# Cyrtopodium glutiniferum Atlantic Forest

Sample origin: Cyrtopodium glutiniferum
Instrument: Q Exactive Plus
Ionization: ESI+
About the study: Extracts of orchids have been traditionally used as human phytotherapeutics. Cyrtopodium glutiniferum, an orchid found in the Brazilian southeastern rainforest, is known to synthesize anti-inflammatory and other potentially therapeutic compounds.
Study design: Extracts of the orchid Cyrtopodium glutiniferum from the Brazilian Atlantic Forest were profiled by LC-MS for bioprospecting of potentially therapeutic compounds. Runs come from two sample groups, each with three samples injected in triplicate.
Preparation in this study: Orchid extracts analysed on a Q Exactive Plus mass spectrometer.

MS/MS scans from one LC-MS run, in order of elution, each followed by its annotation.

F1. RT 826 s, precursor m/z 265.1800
67.055 66 C5H7+
69.071 32 C5H9+
71.050 16 C4H7O+
79.055 39 C6H7+
81.034 14 C5H5O+
81.071 84 C6H9+
83.086 18 C6H11+
91.055 30 C7H7+
93.070 47 C7H9+
95.050 25 C6H7O+
95.086 100 C7H11+
97.065 22 C6H9O+
99.081 14 C6H11O+
105.071 24 C8H9+
107.050 21 C7H7O+
107.086 39 C8H11+
109.065 19 C7H9O+
109.102 55 C8H13+
111.081 14 C7H11O+
119.086 23 C9H11+
121.102 42 C9H13+
123.081 20 C8H11O+
123.117 28 C9H15+
131.086 26 C10H11+
133.101 24 C10H13+
135.081 14 C9H11O+
135.117 32 C10H15+
137.096 18 C9H13O+
145.101 18 C11H13+
147.117 22 C11H15+
149.096 16 C10H13O+
151.112 17 C10H15O+
159.117 15 C12H15+
229.159 14
247.170 32 C16H23O2+ (H2O lost)
265.180 86 C16H25O3+ (precursor)
Interpretation: Ion formula C16H25O3+; adduct and structure open.

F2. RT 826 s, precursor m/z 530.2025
84.081 100
85.029 5 C4H5O2+
107.049 4 C7H7O+
121.065 12 C8H9O+
124.076 4
131.049 31 C9H7O+
144.102 16
243.102 4 C15H15O3+
268.134 29 C17H18NO2+
269.137 5
288.146 7 C13H22NO6+
Interpretation: Formula only (level 4): ion C27H32NO10+; adduct uncertain.

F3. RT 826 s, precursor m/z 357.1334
60.045 17
67.055 9 C5H7+
69.071 7 C5H9+
81.071 12 C6H9+
88.040 10
93.070 4 C7H9+
95.086 9 C7H11+
102.055 4
106.050 49
111.045 10 C6H7O2+
120.066 8
137.060 20 C8H9O2+
139.039 10 C7H7O3+
151.075 11 C9H11O2+
157.065 8 C11H9O+
189.091 20 C12H13O2+
197.096 12
207.081 6 C15H11O+
219.080 7
225.091 7
255.102 100 C16H15O3+
267.101 6
279.101 6
297.113 10 C18H17O4+ (C2H4O2 lost)
307.097 7 C19H15O4+ (CH6O2 lost)
325.107 4
329.139 53 C19H21O5+ (CO lost)
330.143 17
340.250 22
357.133 78 C20H21O6+ (precursor)
Interpretation: Ion formula C20H21O6+; adduct and structure open.
Structure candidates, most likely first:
- 0.19 Conidendrin, COc1cc(C2c3cc(O)c(OC)cc3CC3C(=O)OCC32)ccc1O as [M+H]+
- 0.04 Pluviatilol, COc1cc(C2OCC3C(c4ccc5c(c4)OCO5)OCC23)ccc1O as [M+H]+
- 0.03 Nortrachelogenin, COc1cc(CC2COC(=O)C2(O)Cc2ccc(O)c(OC)c2)ccc1O as [M+H-H2O]+
- 0.74 something else

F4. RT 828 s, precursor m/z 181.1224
55.055 18 C4H7+
67.055 29 C5H7+
69.071 19 C5H9+
79.055 56 C6H7+
81.034 9 C5H5O+
81.071 39 C6H9+
83.050 14 C5H7O+ (C6H10O lost)
83.086 20 C6H11+ (C5H6O2 lost)
91.055 17 C7H7+ (C4H10O2 lost)
93.070 93 C7H9+ (C4H8O2 lost)
95.050 13 C6H7O+ (C5H10O lost)
95.086 100 C7H11+ (C4H6O2 lost)
97.065 12 C6H9O+ (C5H8O lost)
105.070 10 C8H9+ (C3H8O2 lost)
107.050 20 C7H7O+ (C4H10O lost)
107.086 51 C8H11+ (C3H6O2 lost)
112.967 15
117.070 14 C9H9+ (C2H8O2 lost)
119.086 18 C9H11+ (C2H6O2 lost)
121.065 20 C8H9O+ (C3H8O lost)
121.102 46 C9H13+ (C2H4O2 lost)
123.081 10 C8H11O+ (C3H6O lost)
125.060 13 C7H9O2+ (C4H8 lost)
130.978 15
135.117 77 C10H15+ (CH2O2 lost)
136.076 14
136.121 13
137.060 90 C8H9O2+ (C3H8 lost)
138.064 12
139.075 10 C8H11O2+ (C3H6 lost)
145.101 45 C11H13+ (2 H2O lost)
158.972 11
163.112 99 C11H15O+ (H2O lost)
164.071 16
164.116 20
181.122 47 C11H17O2+ (precursor)
Interpretation: Ion formula C11H17O2+; adduct and structure open.

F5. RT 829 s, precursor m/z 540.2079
85.029 14 C4H5O2+
91.055 6 C7H7+
97.029 6 C5H5O2+
105.019 5 C3H5O4+
109.029 6 C6H5O2+
119.050 4 C8H7O+
127.040 10 C6H7O3+
137.060 86 C8H9O2+
138.063 7
145.050 4 C6H9O4+
151.076 100 C9H11O2+
152.079 11
175.076 8 C11H11O2+
275.128 75 C16H19O4+
276.131 16
299.128 27
300.132 6
303.068 7
317.139 12 C18H21O5+
341.139 14 C20H21O5+
342.144 5
365.141 5 C22H21O5+
383.150 7 C22H23O6+
Interpretation: Likely formula C25H30O12 ([M+NH4]+, ion C25H34NO12+). Likely class: Stilbenes.

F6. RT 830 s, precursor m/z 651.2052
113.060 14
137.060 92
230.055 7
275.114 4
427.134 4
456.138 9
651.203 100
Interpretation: Unknown.

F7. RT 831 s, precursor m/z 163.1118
55.019 10 C3H3O+
57.034 5 C3H5O+
67.055 18 C5H7+ (C6H8O lost)
69.034 7 C4H5O+ (C7H10 lost)
69.070 7 C5H9+ (C6H6O lost)
79.055 41 C6H7+ (C5H8O lost)
81.034 6 C5H5O+ (C6H10 lost)
81.071 18 C6H9+ (C5H6O lost)
83.050 5 C5H7O+ (C6H8 lost)
85.029 7
91.055 19 C7H7+ (C4H8O lost)
93.071 54 C7H9+ (C4H6O lost)
94.074 8
95.050 12 C6H7O+ (C5H8 lost)
95.086 17 C7H11+ (C4H4O lost)
103.055 11 C8H7+ (C3H8O lost)
105.070 29 C8H9+ (C3H6O lost)
107.050 20 C7H7O+ (C4H8 lost)
107.086 44 C8H11+ (C3H4O lost)
108.089 3
117.070 29 C9H9+ (C2H6O lost)
119.086 19 C9H11+ (C2H4O lost)
121.065 19 C8H9O+ (C3H6 lost)
121.102 10 C9H13+ (C2H2O lost)
130.078 10 C10H10+•
131.050 18
133.101 6 C10H13+ (CH2O lost)
135.081 8 C9H11O+ (C2H4 lost)
135.117 38 C10H15+ (CO lost)
136.076 3
136.120 5
145.069 5
145.102 63 C11H13+ (H2O lost)
146.105 8
163.112 100 C11H15O+ (precursor)
Interpretation: Ion formula C11H15O+; adduct and structure open.

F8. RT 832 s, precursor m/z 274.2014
55.055 16 C4H7+
67.055 38 C5H7+
69.071 37 C5H9+
71.050 28 C4H7O+
79.055 33 C6H7+
81.071 44 C6H9+
83.086 14 C6H11+
91.055 55 C7H7+
93.071 44 C7H9+
95.086 37 C7H11+
97.102 13 C7H13+
99.045 14 C5H7O2+
105.070 76 C8H9+
107.086 30 C8H11+
109.102 23 C8H13+
117.070 17 C9H9+
119.086 71 C9H11+
120.066 18
121.102 25 C9H13+
131.086 28 C10H11+
133.065 26 C9H9O+
133.102 71 C10H13+
135.117 15 C10H15+
137.060 12 C8H9O2+
145.101 32 C11H13+
147.117 44 C11H15+
149.096 16 C10H13O+
159.117 21 C12H15+
161.133 22 C12H17+
175.148 30 C13H19+ (CH9NO4 lost)
189.112 12 C9H17O4+ (C5H11N lost)
203.144 34 C14H19O+ (H9NO3 lost)
221.154 100 C14H21O2+ (2 H2O + NH3 lost)
222.157 18
239.163 27
257.192 24
Interpretation: Likely formula C14H24O4 ([M+NH4]+, ion C14H28NO4+).

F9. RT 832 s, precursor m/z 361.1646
57.034 10 C3H5O+
67.055 9 C5H7+
81.070 7 C6H9+
93.070 5 C7H9+
95.086 16 C7H11+
103.055 6 C8H7+
106.050 7
109.065 7 C7H9O+
131.050 14 C9H7O+
137.060 100 C8H9O2+
138.063 10
155.107 5 C9H15O2+
163.076 36 C10H11O2+
167.070 5 C9H11O3+
173.117 5 C9H17O3+
193.086 45 C11H13O3+
194.090 7
291.196 11
309.205 6
327.219 4
343.154 5
361.164 10 C20H25O6+ (precursor)
Interpretation: Ion formula C20H25O6+; adduct and structure open.

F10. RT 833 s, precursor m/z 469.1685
70.066 1
85.029 1 C4H5O2+
95.086 1 C7H11+
105.071 1 C8H9+
107.049 1 C7H7O+
119.086 1 C9H11+
125.097 1 C8H13O+
203.180 2 C15H23+
215.128 4 C11H19O4+
221.115 14 C11H18NaO3+
222.119 1
227.053 1 C8H12NaO6+
271.043 3 C9H12NaO8+
289.053 3
351.214 1
369.225 1
383.168 2 C17H28NaO8+ (C3H2O3 lost)
425.179 10 C19H30NaO9+ (CO2 lost)
426.180 3
469.170 100 C20H30NaO11+ (precursor)
Interpretation: Likely formula C20H30O11 ([M+Na]+, ion C20H30NaO11+).

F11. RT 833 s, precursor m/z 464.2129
85.029 5 C4H5O2+
107.050 9 C7H7O+
107.086 6 C8H11+
111.045 20 C6H7O2+
125.060 9 C7H9O2+
135.117 7 C10H15+
145.101 6 C11H13+
163.112 8 C11H15O+
181.123 100 C11H17O2+
182.126 15
199.134 10 C11H19O3+
Interpretation: Likely formula C20H30O11 ([M+NH4]+, ion C20H34NO11+).

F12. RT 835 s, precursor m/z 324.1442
55.055 7 C4H7+
69.070 5 C5H9+
72.082 100 C4H10N+
73.085 4
80.050 7 C5H6N+
81.071 7 C6H9+
84.045 5 C4H6NO+
91.055 23 C7H7+
93.070 5 C7H9+
95.086 6 C7H11+
97.101 5 C7H13+
107.086 5 C8H11+
109.101 5 C8H13+
117.070 22 C9H9+
118.086 4 C5H12NO2+
121.065 6 C8H9O+
123.081 5 C8H11O+
125.096 5 C8H13O+
145.065 26 C10H9O+
152.107 4 C9H14NO+
161.060 8 C10H9O2+
171.044 57 C11H7O2+
172.048 6
188.071 19 C11H10NO2+
200.070 4
232.133 6
242.118 22 C15H16NO2+ (CH6O4 lost)
260.128 18 C15H18NO3+ (CH2O2 + H2O lost)
278.139 53 C15H20NO4+ (CH2O2 lost)
279.142 9
289.179 12
306.134 25
306.208 8
307.136 5
307.190 12
324.142 8 C16H22NO6+ (precursor)
Interpretation: Likely formula C16H21NO6 ([M+H]+, ion C16H22NO6+). Likely class: Carboxylic acids and derivatives.

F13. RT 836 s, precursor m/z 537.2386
107.050 100 C7H7O+
108.053 6
137.060 9 C8H9O2+
144.081 5 C10H10N+
145.029 11 C9H5O2+
167.070 14 C9H11O3+
177.055 22 C10H9O3+
202.087 12 C12H12NO2+
224.107 4 C15H14NO+
237.148 5
255.159 5
308.129 24 C19H18NO3+
309.132 4
330.150 5 C22H20NO2+
414.170 21 C26H24NO4+
415.173 5
431.197 15 C26H27N2O4+
432.202 6
537.236 22 C33H33N2O5+ (precursor)
Interpretation: Likely formula C33H32N2O5 ([M+H]+, ion C33H33N2O5+).

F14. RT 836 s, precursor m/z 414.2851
56.050 17 C3H6N+
67.055 22 C5H7+
69.070 12 C5H9+
70.066 10 C4H8N+
74.061 72 C3H8NO+
79.055 14 C6H7+
81.071 20 C6H9+
84.081 6 C5H10N+
86.061 12 C4H8NO+
87.045 12 C4H7O2+
91.055 6 C7H7+
93.070 11 C7H9+
95.086 16 C7H11+
102.056 51 C4H8NO2+
105.070 10 C8H9+
106.050 6 C3H8NO3+
107.049 13 C7H7O+
107.086 11 C8H11+
109.101 10 C8H13+
112.076 17 C6H10NO+
120.066 100 C4H10NO3+
121.102 13 C9H13+
131.049 6 C9H7O+
145.065 6 C10H9O+
167.071 31 C9H11O3+
173.060 10 C11H9O2+
181.050 27 C9H9O4+
195.065 13 C10H11O4+
233.081 12
277.217 6 C18H29O2+
304.176 31 C14H26NO6+
378.266 33 C22H36NO4+ (2 H2O lost)
379.265 6
396.276 31 C22H38NO5+ (H2O lost)
397.276 20
414.285 50 C22H40NO6+ (precursor)
Interpretation: Likely formula C22H39NO6 ([M+H]+, ion C22H40NO6+). Likely class: Carboxylic acids and derivatives.

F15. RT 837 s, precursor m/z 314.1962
56.050 20 C3H6N+
67.055 18 C5H7+
69.070 11 C5H9+
74.061 70 C3H8NO+
79.055 10 C6H7+
81.071 20 C6H9+
83.086 8 C6H11+
86.097 4 C5H12N+
91.055 5 C7H7+
93.070 16 C7H9+
95.086 12 C7H11+
102.056 52 C4H8NO2+
107.086 11 C8H11+
120.066 100 C4H10NO3+
121.065 27 C8H9O+
121.102 11 C9H13+
145.029 23 C9H5O2+
161.060 4 C10H9O2+
177.055 45
178.058 8
208.170 4 C13H22NO+
250.180 5 C15H24NO2+ (CH2O2 + H2O lost)
268.191 4 C15H26NO3+ (CH2O2 lost)
269.081 41
283.096 18
296.186 42 C16H26NO4+ (H2O lost)
297.187 13
314.197 23 C16H28NO5+ (precursor)
Interpretation: Ion formula C16H28NO5+; adduct and structure open.

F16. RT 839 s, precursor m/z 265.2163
55.055 12 C4H7+
67.055 57 C5H7+
69.071 21 C5H9+
71.050 11 C4H7O+
79.055 24 C6H7+
81.071 70 C6H9+
91.055 18 C7H7+
93.071 36 C7H9+
95.050 13 C6H7O+
95.086 100 C7H11+
105.070 15 C8H9+
107.050 17 C7H7O+
107.086 27 C8H11+
109.102 61 C8H13+
117.070 13 C9H9+
119.086 18 C9H11+
121.102 22 C9H13+
123.081 17 C8H11O+
123.117 26 C9H15+
131.086 13 C10H11+
133.101 17 C10H13+
135.080 13 C9H11O+
135.117 16 C10H15+
145.065 24
145.101 13 C11H13+
147.117 13 C11H15+
149.096 11 C10H13O+
161.133 31 C12H17+
173.060 40
190.063 15
205.086 28
217.086 17
247.142 13
247.170 12
247.206 13
265.216 91 C17H29O2+ (precursor)
Interpretation: Ion formula C17H29O2+; adduct and structure open. Likely class: Fatty Acyls.

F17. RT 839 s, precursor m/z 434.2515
56.050 2 C3H6N+
67.055 2 C5H7+
69.071 1 C5H9+
74.061 10 C3H8NO+
81.071 4 C6H9+
93.071 3 C7H9+
95.086 1 C7H11+
102.056 6 C4H8NO2+
107.050 1 C7H7O+
107.086 1 C8H11+
109.102 1 C8H13+
119.086 1 C9H11+
120.066 15 C4H10NO3+
133.102 1 C10H13+
137.060 4 C8H9O2+
149.060 4 C9H9O2+
161.096 1
163.076 1 C10H11O2+
167.071 4 C9H11O3+
177.056 1 C10H9O3+
181.050 5 C9H9O4+
209.082 6 C11H13O4+
233.082 1 C13H13O4+
249.113 4 C14H17O4+
333.204 9 C18H30NaO4+
334.209 1
348.180 2 C17H27NNaO5+ (C5H10O lost)
351.216 7 C18H32NaO5+ (C4H5NO lost)
352.218 1
380.282 5
398.290 6
399.298 2
416.246 3
416.299 1
417.156 2
434.253 100 C22H37NNaO6+ (precursor)
Interpretation: Likely formula C22H37NO6 ([M+Na]+, ion C22H37NNaO6+).

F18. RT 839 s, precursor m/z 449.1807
79.055 6 C6H7+
107.050 15 C7H7O+
137.060 14 C8H9O2+
145.066 10 C10H9O+
161.060 10 C10H9O2+
166.063 9
167.071 49 C9H11O3+
173.060 9 C11H9O2+
181.050 74 C9H9O4+
181.086 18 C10H13O3+
189.055 6 C11H9O3+
195.065 7
201.056 10 C12H9O3+
202.099 7
205.086 7
218.057 10 C12H10O4+•
219.102 5 C13H15O3+
221.081 8 C12H13O4+
233.081 56 C13H13O4+
233.118 8 C14H17O3+
234.085 8
235.096 14
251.090 10
263.092 10 C14H15O5+
367.117 6
401.160 8
413.161 9 C23H25O7+ (2 H2O lost)
431.171 100 C23H27O8+ (H2O lost)
432.176 29
Interpretation: Likely formula C23H28O9 ([M+H]+, ion C23H29O9+). Likely class: Furanoid lignans.
